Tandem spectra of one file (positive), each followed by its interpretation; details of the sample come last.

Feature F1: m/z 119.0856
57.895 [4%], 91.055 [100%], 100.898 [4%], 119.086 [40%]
Composition C9H11+; not identified further. RT = 0.0 min.
Peak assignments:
- 119.086 C9H11+ precursor
- 91.055 C7H7+ loss of C2H4

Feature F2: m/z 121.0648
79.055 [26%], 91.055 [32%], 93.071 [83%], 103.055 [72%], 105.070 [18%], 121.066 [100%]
Composition C8H9O+; not identified further. Class: Benzene and substituted derivatives. RT = 0.0 min.
Peak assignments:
- 121.066 C8H9O+ precursor
- 103.055 C8H7+ loss of H2O
- 93.071 C7H9+ loss of CO
- 91.055 C7H7+ loss of CH2O
- 79.055 C6H7+ loss of C2H2O

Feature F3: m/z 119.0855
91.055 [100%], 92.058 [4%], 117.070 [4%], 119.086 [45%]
Composition C9H11+; not identified further. RT = 0.4 min.
Peak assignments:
- 119.086 C9H11+ precursor
- 91.055 C7H7+ loss of C2H4

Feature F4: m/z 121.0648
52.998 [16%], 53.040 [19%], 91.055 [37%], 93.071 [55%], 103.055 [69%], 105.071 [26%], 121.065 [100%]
Composition C8H9O+; not identified further. RT = 0.4 min.
Peak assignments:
- 121.065 C8H9O+ precursor
- 103.055 C8H7+ loss of H2O
- 93.071 C7H9+ loss of CO
- 91.055 C7H7+ loss of CH2O

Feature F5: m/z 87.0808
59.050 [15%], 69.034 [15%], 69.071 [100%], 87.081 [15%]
Likely formula C5H10O ([M+H]+, ion C5H11O+). RT = 0.5 min.
Possible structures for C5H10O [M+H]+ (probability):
- Cyclopentanol, OC1CCCC1, p=0.17
- 2-Methyltetrahydrofuran, CC1CCCO1, p=0.05
- Isoprenol, C=C(C)CCO, p=0.04
- Tetrahydropyran, C1CCOCC1, p=0.03
- none of these, p=0.71
Peak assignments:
- 87.081 C5H11O+ precursor
- 69.071 C5H9+ loss of H2O
- 59.050 C3H7O+ loss of C2H4

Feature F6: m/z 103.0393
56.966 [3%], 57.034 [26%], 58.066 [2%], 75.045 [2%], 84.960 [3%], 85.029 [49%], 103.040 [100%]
Likely formula C4H6O3 ([M+H]+, ion C4H7O3+). RT = 0.6 min.
Possible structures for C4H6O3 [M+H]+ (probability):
- Acetoacetic acid, CC(=O)CC(=O)O, p=0.17
- Succinic acid semialdehyde, O=CCCC(=O)O, p=0.09
- none of these, p=0.74
Peak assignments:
- 103.040 C4H7O3+ precursor
- 85.029 C4H5O2+ loss of H2O
- 57.034 C3H5O+ loss of CH2O2

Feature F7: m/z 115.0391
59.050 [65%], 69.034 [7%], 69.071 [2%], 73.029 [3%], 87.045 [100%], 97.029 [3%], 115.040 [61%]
Composition C5H7O3+; not identified further. RT = 0.6 min.
Peak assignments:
- 115.040 C5H7O3+ precursor
- 87.045 C4H7O2+ loss of CO
- 69.034 C4H5O+ loss of CH2O2
- 59.050 C3H7O+ loss of C2O2

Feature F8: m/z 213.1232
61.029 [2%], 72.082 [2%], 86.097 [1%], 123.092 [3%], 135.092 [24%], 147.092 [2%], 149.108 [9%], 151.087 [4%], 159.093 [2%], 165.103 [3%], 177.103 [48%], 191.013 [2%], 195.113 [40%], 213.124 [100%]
Likely formula C10H16N2O3 ([M+H]+, ion C10H17N2O3+). RT = 0.6 min.
Possible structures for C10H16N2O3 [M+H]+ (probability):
- Cc1cnc(C)c(CC(O)C(O)CO)n1 (in silico), p=0.08
- 4-(5,6-dimethylpyrazin-2-yl)butane-1,2,3-triol, Cc1ncc(CC(O)C(O)CO)nc1C, p=0.07
- Cc1cnc(CC(O)C(O)CO)c(C)n1 (in silico), p=0.04
- none of these, p=0.81
Peak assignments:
- 213.124 C10H17N2O3+ precursor
- 195.113 C10H15N2O2+ loss of H2O
- 177.103 C10H13N2O+ loss of 2 H2O
- 165.103 C9H13N2O+ loss of CH4O2
- 151.087 C8H11N2O+ loss of C2H6O2
- 149.108 C9H13N2+ loss of CH2O2 + H2O
- 135.092 C8H11N2+ loss of C2H6O3
- 123.092 C7H11N2+ loss of C3H6O3
- 72.082 C4H10N+

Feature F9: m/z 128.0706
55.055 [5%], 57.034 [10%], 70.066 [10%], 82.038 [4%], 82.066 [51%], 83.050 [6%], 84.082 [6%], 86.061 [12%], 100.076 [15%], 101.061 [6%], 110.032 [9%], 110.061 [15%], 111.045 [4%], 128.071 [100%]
Composition C6H10NO2+; not identified further. RT = 0.6 min.
Peak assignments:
- 128.071 C6H10NO2+ precursor
- 111.045 C6H7O2+ loss of NH3
- 110.061 C6H8NO+ loss of H2O
- 101.061 C5H9O2+ loss of HCN
- 100.076 C5H10NO+ loss of CO
- 86.061 C4H8NO+ loss of C2H2O
- 84.082 C5H10N+ loss of CO2
- 83.050 C5H7O+ loss of CH3NO
- 82.066 C5H8N+ loss of CH2O2
- 70.066 C4H8N+ loss of C2H2O2
- 57.034 C3H5O+ loss of C3H5NO
- 55.055 C4H7+ loss of C2H3NO2

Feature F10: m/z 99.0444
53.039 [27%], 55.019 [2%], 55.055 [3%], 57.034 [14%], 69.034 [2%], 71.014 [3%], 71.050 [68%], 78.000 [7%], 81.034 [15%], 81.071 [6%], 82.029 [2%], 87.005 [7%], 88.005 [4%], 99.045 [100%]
Composition C5H7O2+; not identified further. RT = 0.7 min.
Possible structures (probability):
- Levulinic acid, CC(=O)CCC(=O)O as [M+H-H2O]+, p=0.30
- 2-methylbut-2-enedial, CC(C=O)=CC=O as [M+H]+, p=0.05
- alpha-Angelica lactone, CC1=CCC(=O)O1 as [M+H]+, p=0.03
- none of these, p=0.62
Peak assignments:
- 99.045 C5H7O2+ precursor
- 81.034 C5H5O+ loss of H2O
- 71.050 C4H7O+ loss of CO
- 71.014 C3H3O2+ loss of C2H4
- 57.034 C3H5O+ loss of C2H2O
- 53.039 C4H5+ loss of CH2O2

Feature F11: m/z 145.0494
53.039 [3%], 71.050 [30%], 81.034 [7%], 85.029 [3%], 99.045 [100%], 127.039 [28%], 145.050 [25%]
Composition C6H9O4+; not identified further. RT = 0.8 min.
Peak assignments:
- 145.050 C6H9O4+ precursor
- 127.039 C6H7O3+ loss of H2O
- 99.045 C5H7O2+ loss of CH2O2
- 81.034 C5H5O+ loss of CH2O2 + H2O
- 71.050 C4H7O+ loss of C2H2O3

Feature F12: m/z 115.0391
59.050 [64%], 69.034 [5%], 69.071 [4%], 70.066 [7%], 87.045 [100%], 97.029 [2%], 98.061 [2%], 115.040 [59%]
Composition C5H7O3+; not identified further. RT = 1.0 min.
Peak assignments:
- 115.040 C5H7O3+ precursor
- 87.045 C4H7O2+ loss of CO
- 69.034 C4H5O+ loss of CH2O2
- 59.050 C3H7O+ loss of C2O2

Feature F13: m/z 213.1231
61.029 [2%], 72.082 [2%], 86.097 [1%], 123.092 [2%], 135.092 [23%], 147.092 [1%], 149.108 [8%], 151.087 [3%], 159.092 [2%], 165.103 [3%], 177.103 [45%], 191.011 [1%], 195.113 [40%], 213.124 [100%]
Composition C10H17N2O3+; not identified further. Class: Diazines. RT = 1.0 min.
Peak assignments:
- 213.124 C10H17N2O3+ precursor
- 195.113 C10H15N2O2+ loss of H2O
- 177.103 C10H13N2O+ loss of 2 H2O
- 165.103 C9H13N2O+ loss of CH4O2
- 151.087 C8H11N2O+ loss of C2H6O2
- 149.108 C9H13N2+ loss of CH2O2 + H2O
- 135.092 C8H11N2+ loss of C2H6O3
- 123.092 C7H11N2+ loss of C3H6O3
- 72.082 C4H10N+
- 61.029 C2H5O2+

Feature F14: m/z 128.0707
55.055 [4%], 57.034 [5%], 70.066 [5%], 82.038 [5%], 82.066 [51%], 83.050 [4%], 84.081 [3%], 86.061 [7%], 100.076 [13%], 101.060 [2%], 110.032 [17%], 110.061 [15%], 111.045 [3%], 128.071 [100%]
Composition C6H10NO2+; not identified further. RT = 1.0 min.
Peak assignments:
- 128.071 C6H10NO2+ precursor
- 111.045 C6H7O2+ loss of NH3
- 110.061 C6H8NO+ loss of H2O
- 101.060 C5H9O2+ loss of HCN
- 100.076 C5H10NO+ loss of CO
- 86.061 C4H8NO+ loss of C2H2O
- 84.081 C5H10N+ loss of CO2
- 83.050 C5H7O+ loss of CH3NO
- 82.066 C5H8N+ loss of CH2O2
- 70.066 C4H8N+ loss of C2H2O2
- 57.034 C3H5O+ loss of C3H5NO
- 55.055 C4H7+ loss of C2H3NO2

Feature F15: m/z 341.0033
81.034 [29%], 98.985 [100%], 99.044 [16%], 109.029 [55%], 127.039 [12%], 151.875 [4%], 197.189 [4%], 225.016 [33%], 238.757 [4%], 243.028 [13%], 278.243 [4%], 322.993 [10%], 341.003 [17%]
Likely formula C6H14O12P2 ([M+H]+, ion C6H15O12P2+). Class: Organooxygen compounds. RT = 1.0 min.
Possible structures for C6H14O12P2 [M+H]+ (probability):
- 1,6-di-O-phosphono-fructose, O=C(COP(=O)(O)O)C(O)C(O)C(O)COP(=O)(O)O, p=0.16
- Fosfructose, O=P(O)(O)OCC1OC(O)(COP(=O)(O)O)C(O)C1O, p=0.14
- 1D-Myo-inositol 1,3-bisphosphate, O=P(O)(O)OC1C(O)C(O)C(O)C(OP(=O)(O)O)C1O, p=0.09
- Glucose-1,6-diphosphate, O=P(O)(O)OCC1OC(OP(=O)(O)O)C(O)C(O)C1O, p=0.07
- O=P(O)(O)OCC1OC(O)C(OP(=O)(O)O)C(O)C1O (in silico), p=0.04
- none of these, p=0.50
Peak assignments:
- 341.003 C6H15O12P2+ precursor
- 322.993 C6H13O11P2+ loss of H2O
- 243.028 C6H12O8P+ loss of H3PO4
- 127.039 C6H7O3+
- 109.029 C6H5O2+
- 99.044 C5H7O2+
- 98.985 H4O4P+
- 81.034 C5H5O+

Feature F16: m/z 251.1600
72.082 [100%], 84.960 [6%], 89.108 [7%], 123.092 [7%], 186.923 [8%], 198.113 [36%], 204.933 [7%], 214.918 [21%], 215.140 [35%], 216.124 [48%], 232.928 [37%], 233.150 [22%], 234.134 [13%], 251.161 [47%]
Likely formula C10H22N2O5 ([M+H]+, ion C10H23N2O5+). Class: Organooxygen compounds. RT = 1.2 min.
Peak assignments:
- 251.161 C10H23N2O5+ precursor
- 234.134 C10H20NO5+ loss of NH3
- 233.150 C10H21N2O4+ loss of H2O
- 216.124 C10H18NO4+ loss of H2O + NH3
- 215.140 C10H19N2O3+ loss of 2 H2O
- 198.113 C10H16NO3+ loss of 2 H2O + NH3
- 123.092 C7H11N2+
- 89.108 C4H13N2+
- 72.082 C4H10N+

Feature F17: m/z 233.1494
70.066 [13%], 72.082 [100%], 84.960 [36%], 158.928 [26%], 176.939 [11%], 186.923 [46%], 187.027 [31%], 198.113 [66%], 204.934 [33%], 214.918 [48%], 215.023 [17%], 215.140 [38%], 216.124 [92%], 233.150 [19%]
Composition C10H21N2O4+; not identified further. RT = 1.3 min.
Peak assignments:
- 233.150 C10H21N2O4+ precursor
- 216.124 C10H18NO4+ loss of NH3
- 215.140 C10H19N2O3+ loss of H2O
- 198.113 C10H16NO3+ loss of H2O + NH3
- 72.082 C4H10N+
- 70.066 C4H8N+

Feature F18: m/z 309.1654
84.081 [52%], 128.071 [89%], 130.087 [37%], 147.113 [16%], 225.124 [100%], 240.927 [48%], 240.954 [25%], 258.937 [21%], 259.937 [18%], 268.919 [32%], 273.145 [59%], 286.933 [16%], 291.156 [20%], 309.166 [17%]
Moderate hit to fructosyl-lysine, NC(CCCCNCC(=O)C(O)C(O)C(O)CO)C(=O)O; C12H24N2O7 as [M+H]+. The formula is firmer than the structure. RT = 1.3 min.
Peak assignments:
- 309.166 C12H25N2O7+ precursor
- 291.156 C12H23N2O6+ loss of H2O
- 273.145 C12H21N2O5+ loss of 2 H2O
- 225.124 C11H17N2O3+ loss of CH8O4
- 147.113 C6H15N2O2+
- 130.087 C6H12NO2+
- 128.071 C6H10NO2+
- 84.081 C5H10N+

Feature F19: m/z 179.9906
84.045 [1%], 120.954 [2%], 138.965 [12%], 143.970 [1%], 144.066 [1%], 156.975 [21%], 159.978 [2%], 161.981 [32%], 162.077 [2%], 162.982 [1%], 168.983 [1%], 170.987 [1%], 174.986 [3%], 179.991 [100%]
Composition C5H3NNaO5+; not identified further. May be an in-source fragment. RT = 1.3 min.
Peak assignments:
- 179.991 C5H3NNaO5+ precursor
- 138.965 C3NaO5+ loss of C2H3N

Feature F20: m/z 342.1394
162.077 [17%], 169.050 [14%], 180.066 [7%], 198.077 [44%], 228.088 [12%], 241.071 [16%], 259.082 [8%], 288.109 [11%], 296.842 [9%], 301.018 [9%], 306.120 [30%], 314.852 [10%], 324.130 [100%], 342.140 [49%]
Likely formula C12H23NO10 ([M+H]+, ion C12H24NO10+). RT = 1.3 min.
Peak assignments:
- 342.140 C12H24NO10+ precursor
- 324.130 C12H22NO9+ loss of H2O
- 306.120 C12H20NO8+ loss of 2 H2O
- 288.109 C12H18NO7+ loss of 3 H2O
- 259.082 C11H15O7+ loss of CH9NO3
- 241.071 C11H13O6+
- 228.088 C10H14NO5+
- 198.077 C9H12NO4+
- 180.066 C9H10NO3+
- 169.050 C8H9O4+
- 162.077 C6H12NO4+

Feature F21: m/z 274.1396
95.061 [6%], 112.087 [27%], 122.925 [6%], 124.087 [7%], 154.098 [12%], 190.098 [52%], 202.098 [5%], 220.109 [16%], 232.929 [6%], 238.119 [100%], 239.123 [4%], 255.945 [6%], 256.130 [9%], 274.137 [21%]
Likely formula C11H19N3O5 ([M+H]+, ion C11H20N3O5+). RT = 1.3 min.
Possible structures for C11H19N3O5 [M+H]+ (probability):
- O=CC(NCCc1c[nH]cn1)C(O)C(O)C(O)CO (in silico), p=0.08
- O=C(CNCCc1cnc[nH]1)C(O)C(O)C(O)CO (in silico), p=0.05
- none of these, p=0.87
Peak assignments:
- 256.130 C11H18N3O4+ loss of H2O
- 238.119 C11H16N3O3+ loss of 2 H2O
- 220.109 C11H14N3O2+ loss of 3 H2O
- 202.098 C11H12N3O+ loss of H8O4
- 190.098 C10H12N3O+ loss of CH8O4
- 154.098 C7H12N3O+
- 124.087 C6H10N3+
- 112.087 C5H10N3+
- 95.061 C5H7N2+

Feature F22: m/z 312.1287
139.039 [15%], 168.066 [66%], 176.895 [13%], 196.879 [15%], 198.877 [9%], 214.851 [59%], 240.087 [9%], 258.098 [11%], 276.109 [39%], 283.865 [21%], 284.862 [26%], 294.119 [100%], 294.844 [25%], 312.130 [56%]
Likely formula C11H21NO9 ([M+H]+, ion C11H22NO9+). RT = 1.4 min.
Peak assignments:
- 312.130 C11H22NO9+ precursor
- 294.119 C11H20NO8+ loss of H2O
- 276.109 C11H18NO7+ loss of 2 H2O
- 258.098 C11H16NO6+ loss of 3 H2O
- 240.087 C11H14NO5+ loss of H8O4
- 168.066 C8H10NO3+
- 139.039 C7H7O3+

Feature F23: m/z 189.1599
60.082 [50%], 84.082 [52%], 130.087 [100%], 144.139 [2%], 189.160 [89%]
Composition C9H21N2O2+; not identified further. Class: Carboxylic acids and derivatives. RT = 1.4 min.
Peak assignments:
- 189.160 C9H21N2O2+ precursor
- 130.087 C6H12NO2+ loss of C3H9N
- 84.082 C5H10N+
- 60.082 C3H10N+

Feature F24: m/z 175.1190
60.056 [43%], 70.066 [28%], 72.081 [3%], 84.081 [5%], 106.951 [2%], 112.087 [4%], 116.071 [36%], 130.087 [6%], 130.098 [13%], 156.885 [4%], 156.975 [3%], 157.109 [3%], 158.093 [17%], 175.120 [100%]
Arginine, C6H14N4O2, [M+H]+, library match (level 2). SMILES N=C(N)NCCCC(N)C(=O)O. Class: Carboxylic acids and derivatives. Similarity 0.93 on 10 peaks. RT = 1.4 min.
Peak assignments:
- 175.120 C6H15N4O2+ precursor
- 158.093 C6H12N3O2+ loss of NH3
- 157.109 C6H13N4O+ loss of H2O
- 130.098 C5H12N3O+ loss of CH3NO
- 116.071 C5H10NO2+ (piece *CCCC(N)C(=O)O)
- 112.087 C5H10N3+ loss of CH5NO2
- 72.081 C4H10N+
- 70.066 C4H8N+

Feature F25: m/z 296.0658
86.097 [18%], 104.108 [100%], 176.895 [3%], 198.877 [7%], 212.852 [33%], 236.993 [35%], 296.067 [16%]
Best structure, with high confidence: Glycero-3-phosphocholine, C[N+](C)(C)CCOP(=O)([O-])OCC(O)CO (C8H20NO6P, [M+K]+). Class: Glycerophospholipids. RT = 1.4 min.
Possible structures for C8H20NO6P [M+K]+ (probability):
- Glycero-3-phosphocholine, C[N+](C)(C)CCOP(=O)([O-])OCC(O)CO, p=0.91
- none of these, p=0.09
Peak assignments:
- 296.067 C8H20KNO6P+ precursor
- 236.993 C5H11KO6P+ (piece *CCOP(=O)([O-])OCC(O)CO)
- 104.108 C5H14NO+ choline
- 86.097 C5H12N+

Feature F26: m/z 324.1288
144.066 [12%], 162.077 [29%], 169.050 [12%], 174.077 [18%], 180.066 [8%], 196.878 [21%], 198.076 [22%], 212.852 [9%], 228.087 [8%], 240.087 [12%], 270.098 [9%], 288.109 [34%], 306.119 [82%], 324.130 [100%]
Composition C12H22NO9+; not identified further. Co-elutes with F20, which gives this ion as a fragment: possibly formed in the source. RT = 1.4 min.
Peak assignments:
- 324.130 C12H22NO9+ precursor
- 306.119 C12H20NO8+ loss of H2O
- 288.109 C12H18NO7+ loss of 2 H2O
- 270.098 C12H16NO6+ loss of 3 H2O
- 240.087 C11H14NO5+ loss of CH8O4
- 228.087 C10H14NO5+ loss of C2H8O4
- 198.076 C9H12NO4+
- 180.066 C9H10NO3+
- 174.077 C7H12NO4+
- 169.050 C8H9O4+
- 162.077 C6H12NO4+
- 144.066 C6H10NO3+

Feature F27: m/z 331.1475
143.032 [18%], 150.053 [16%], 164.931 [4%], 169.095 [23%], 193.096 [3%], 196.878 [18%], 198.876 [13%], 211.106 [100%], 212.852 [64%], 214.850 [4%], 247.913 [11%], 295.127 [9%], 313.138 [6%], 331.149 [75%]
Likely formula C12H24N2O7 ([M+Na]+, ion C12H24N2NaO7+). RT = 1.4 min.
Peak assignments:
- 331.149 C12H24N2NaO7+ precursor
- 313.138 C12H22N2NaO6+ loss of H2O
- 211.106 C8H16N2NaO3+
- 169.095 C6H14N2NaO2+
- 150.053 C6H9NNaO2+
- 143.032 C4H8NaO4+

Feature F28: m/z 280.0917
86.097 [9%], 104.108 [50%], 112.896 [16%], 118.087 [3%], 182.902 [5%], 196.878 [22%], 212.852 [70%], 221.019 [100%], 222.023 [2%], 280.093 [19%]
Best structure, with high confidence: Glycero-3-phosphocholine, C[N+](C)(C)CCOP(=O)([O-])OCC(O)CO (C8H20NO6P, [M+Na]+). Class: Glycerophospholipids. RT = 1.4 min.
Possible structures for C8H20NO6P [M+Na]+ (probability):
- Glycero-3-phosphocholine, C[N+](C)(C)CCOP(=O)([O-])OCC(O)CO, p=0.91
- none of these, p=0.09
Peak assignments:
- 280.093 C8H20NNaO6P+ precursor
- 221.019 C5H11NaO6P+ (piece *CCOP(=O)([O-])OCC(O)CO)
- 104.108 C5H14NO+ choline
- 86.097 C5H12N+

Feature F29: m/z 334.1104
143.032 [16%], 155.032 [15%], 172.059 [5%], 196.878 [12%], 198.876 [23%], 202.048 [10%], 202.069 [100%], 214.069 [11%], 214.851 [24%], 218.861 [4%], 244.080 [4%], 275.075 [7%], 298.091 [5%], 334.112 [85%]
Likely formula C11H21NO9 ([M+Na]+, ion C11H21NNaO9+). Class: Organooxygen compounds. RT = 1.4 min.
Peak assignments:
- 334.112 C11H21NNaO9+ precursor
- 275.075 C9H16NaO8+ loss of C2H5NO
- 214.069 C7H13NNaO5+
- 202.069 C6H13NNaO5+
- 172.059 C5H11NNaO4+
- 155.032 C5H8NaO4+
- 143.032 C4H8NaO4+

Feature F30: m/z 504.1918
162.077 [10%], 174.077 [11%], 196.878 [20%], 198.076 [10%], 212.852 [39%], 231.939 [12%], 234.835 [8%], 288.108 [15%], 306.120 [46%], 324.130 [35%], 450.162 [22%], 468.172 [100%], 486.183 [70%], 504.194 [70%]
Likely formula C18H33NO15 ([M+H]+, ion C18H34NO15+). RT = 1.4 min.
Peak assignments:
- 504.194 C18H34NO15+ precursor
- 486.183 C18H32NO14+ loss of H2O
- 468.172 C18H30NO13+ loss of 2 H2O
- 450.162 C18H28NO12+ loss of 3 H2O
- 324.130 C12H22NO9+
- 306.120 C12H20NO8+
- 198.076 C9H12NO4+
- 174.077 C7H12NO4+
- 162.077 C6H12NO4+

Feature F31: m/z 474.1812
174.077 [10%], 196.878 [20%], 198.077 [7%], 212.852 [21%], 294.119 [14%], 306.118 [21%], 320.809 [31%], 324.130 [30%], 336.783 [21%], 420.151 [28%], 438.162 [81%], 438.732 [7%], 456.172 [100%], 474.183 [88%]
Likely formula C17H31NO14 ([M+H]+, ion C17H32NO14+). RT = 1.4 min.
Peak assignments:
- 474.183 C17H32NO14+ precursor
- 456.172 C17H30NO13+ loss of H2O
- 438.162 C17H28NO12+ loss of 2 H2O
- 420.151 C17H26NO11+ loss of 3 H2O
- 324.130 C12H22NO9+
- 294.119 C11H20NO8+
- 198.077 C9H12NO4+
- 174.077 C7H12NO4+

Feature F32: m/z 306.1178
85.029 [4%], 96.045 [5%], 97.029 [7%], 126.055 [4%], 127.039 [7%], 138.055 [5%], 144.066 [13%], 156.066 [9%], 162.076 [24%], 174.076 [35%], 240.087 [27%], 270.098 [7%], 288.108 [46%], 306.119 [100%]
Composition C12H20NO8+; not identified further. RT = 1.4 min.
Peak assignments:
- 306.119 C12H20NO8+ precursor
- 288.108 C12H18NO7+ loss of H2O
- 270.098 C12H16NO6+ loss of 2 H2O
- 240.087 C11H14NO5+ loss of CH6O3
- 174.076 C7H12NO4+
- 162.076 C6H12NO4+
- 156.066 C7H10NO3+
- 144.066 C6H10NO3+
- 138.055 C7H8NO2+
- 127.039 C6H7O3+
- 126.055 C6H8NO2+
- 97.029 C5H5O2+
- 96.045 C5H6NO+
- 85.029 C4H5O2+

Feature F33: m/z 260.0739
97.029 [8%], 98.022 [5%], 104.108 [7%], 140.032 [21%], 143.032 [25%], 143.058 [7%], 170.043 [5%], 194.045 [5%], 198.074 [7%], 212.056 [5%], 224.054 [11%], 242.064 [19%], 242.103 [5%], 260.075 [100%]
Likely formula C8H15NO7 ([M+Na]+, ion C8H15NNaO7+). RT = 1.4 min.
Peak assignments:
- 260.075 C8H15NNaO7+ precursor
- 242.064 C8H13NNaO6+ loss of H2O
- 198.074 C7H13NNaO4+ loss of CH2O3
- 170.043 C5H9NNaO4+ loss of C3H6O3
- 143.032 C4H8NaO4+
- 140.032 C4H7NNaO3+
- 104.108 C5H14NO+
- 98.022 C2H5NNaO2+
- 97.029 C5H5O2+

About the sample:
Source given for the study: cereal vinegar sediment (food)
Mass spectrometer: Q Exactive HF-X
Method: positive mode, HSS T3, Q Exactive HF-X
Extract: 80% methanol
Material: cereal vinegar sediment
Dataset: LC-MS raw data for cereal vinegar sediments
